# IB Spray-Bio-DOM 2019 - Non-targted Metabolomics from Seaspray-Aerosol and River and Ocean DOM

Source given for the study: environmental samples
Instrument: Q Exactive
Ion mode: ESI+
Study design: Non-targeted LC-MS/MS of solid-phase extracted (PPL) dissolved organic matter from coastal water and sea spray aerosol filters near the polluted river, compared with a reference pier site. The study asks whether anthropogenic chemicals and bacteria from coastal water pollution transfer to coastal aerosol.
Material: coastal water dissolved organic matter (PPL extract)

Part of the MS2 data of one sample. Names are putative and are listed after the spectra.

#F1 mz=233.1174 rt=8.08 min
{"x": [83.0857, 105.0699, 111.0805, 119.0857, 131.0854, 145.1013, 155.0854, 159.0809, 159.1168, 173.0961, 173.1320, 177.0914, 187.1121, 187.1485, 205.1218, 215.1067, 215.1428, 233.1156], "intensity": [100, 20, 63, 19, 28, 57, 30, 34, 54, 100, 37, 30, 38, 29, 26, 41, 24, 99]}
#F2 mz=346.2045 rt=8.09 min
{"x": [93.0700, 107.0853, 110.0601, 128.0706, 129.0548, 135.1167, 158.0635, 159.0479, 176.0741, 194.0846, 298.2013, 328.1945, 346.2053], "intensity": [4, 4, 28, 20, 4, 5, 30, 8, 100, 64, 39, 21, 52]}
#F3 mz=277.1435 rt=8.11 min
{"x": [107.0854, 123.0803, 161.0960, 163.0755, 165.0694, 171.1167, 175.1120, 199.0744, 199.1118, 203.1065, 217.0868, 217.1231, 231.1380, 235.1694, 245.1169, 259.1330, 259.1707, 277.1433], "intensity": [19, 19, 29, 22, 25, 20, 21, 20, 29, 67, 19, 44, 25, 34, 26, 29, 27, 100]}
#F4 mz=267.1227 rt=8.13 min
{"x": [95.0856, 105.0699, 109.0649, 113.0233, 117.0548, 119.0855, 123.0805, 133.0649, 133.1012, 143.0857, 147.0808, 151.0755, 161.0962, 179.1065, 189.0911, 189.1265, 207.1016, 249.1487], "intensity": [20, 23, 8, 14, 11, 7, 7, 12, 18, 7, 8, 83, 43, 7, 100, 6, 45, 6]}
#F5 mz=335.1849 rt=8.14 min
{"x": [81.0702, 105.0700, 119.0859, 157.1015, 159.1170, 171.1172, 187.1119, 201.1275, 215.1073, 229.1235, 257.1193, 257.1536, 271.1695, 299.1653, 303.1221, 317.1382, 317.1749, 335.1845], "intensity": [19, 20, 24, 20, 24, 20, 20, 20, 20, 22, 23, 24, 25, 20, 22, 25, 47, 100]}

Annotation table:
F1 (233.1174): Unknown.
F2 (346.2045): Ion formula probably C17H32NO4S+.
Annotated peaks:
- 346.2053 C17H32NO4S+ precursor
- 328.1945 C17H30NO3S+ (H2O lost)
- 298.2013 C16H28NO4+ (CH4S lost)
- 194.0846 C7H16NO3S+
- 176.0741 C7H14NO2S+
- 159.0479 C7H11O2S+
- 158.0635 C7H12NOS+
- 135.1167 C10H15+
- 129.0548 C6H9O3+
- 128.0706 C6H10NO2+
- 110.0601 C6H8NO+
- 107.0853 C8H11+
- 93.0700 C7H9+
F3 (277.1435): Ion formula C16H21O4+; adduct and structure open.
Annotated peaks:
- 277.1433 C16H21O4+ precursor
- 259.1330 C16H19O3+ (H2O lost)
- 245.1169 C15H17O3+ (CH4O lost)
- 231.1380 C15H19O2+ (CH2O2 lost)
- 217.1231 C14H17O2+ (C2H4O2 lost)
- 217.0868 C13H13O3+ (C3H8O lost)
- 203.1065 C13H15O2+ (C3H6O2 lost)
- 199.1118 C14H15O+ (C2H6O3 lost)
- 175.1120 C12H15O+
- 171.1167 C13H15+
- 165.0694 C13H9+
- 163.0755 C10H11O2+
- 161.0960 C11H13O+
- 123.0803 C8H11O+
- 107.0854 C8H11+
F4 (267.1227): Ion formula C14H19O5+; adduct and structure open.
Annotated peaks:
- 207.1016 C12H15O3+ (C2H4O2 lost)
- 189.1265 C13H17O+ (CH2O4 lost)
- 189.0911 C12H13O2+ (C2H6O3 lost)
- 179.1065 C11H15O2+ (C3H4O3 lost)
- 161.0962 C11H13O+
- 151.0755 C9H11O2+
- 147.0808 C10H11O+
- 143.0857 C11H11+
- 133.1012 C10H13+
- 133.0649 C9H9O+
- 123.0805 C8H11O+
- 119.0855 C9H11+
- 117.0548 C5H9O3+
- 113.0233 C5H5O3+
- 109.0649 C7H9O+
- 105.0699 C8H9+
- 95.0856 C7H11+
F5 (335.1849): Ion formula C19H27O5+; adduct and structure open.
Annotated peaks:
- 335.1845 C19H27O5+ precursor
- 317.1749 C19H25O4+ (H2O lost)
- 299.1653 C19H23O3+ (2 H2O lost)
- 271.1695 C18H23O2+ (CH2O2 + H2O lost)
- 257.1536 C17H21O2+ (C2H6O3 lost)
- 215.1073 C14H15O2+
- 201.1275 C14H17O+
- 187.1119 C13H15O+
- 171.1172 C13H15+
- 159.1170 C12H15+
- 157.1015 C12H13+
- 119.0859 C9H11+
- 105.0700 C8H9+
- 81.0702 C6H9+
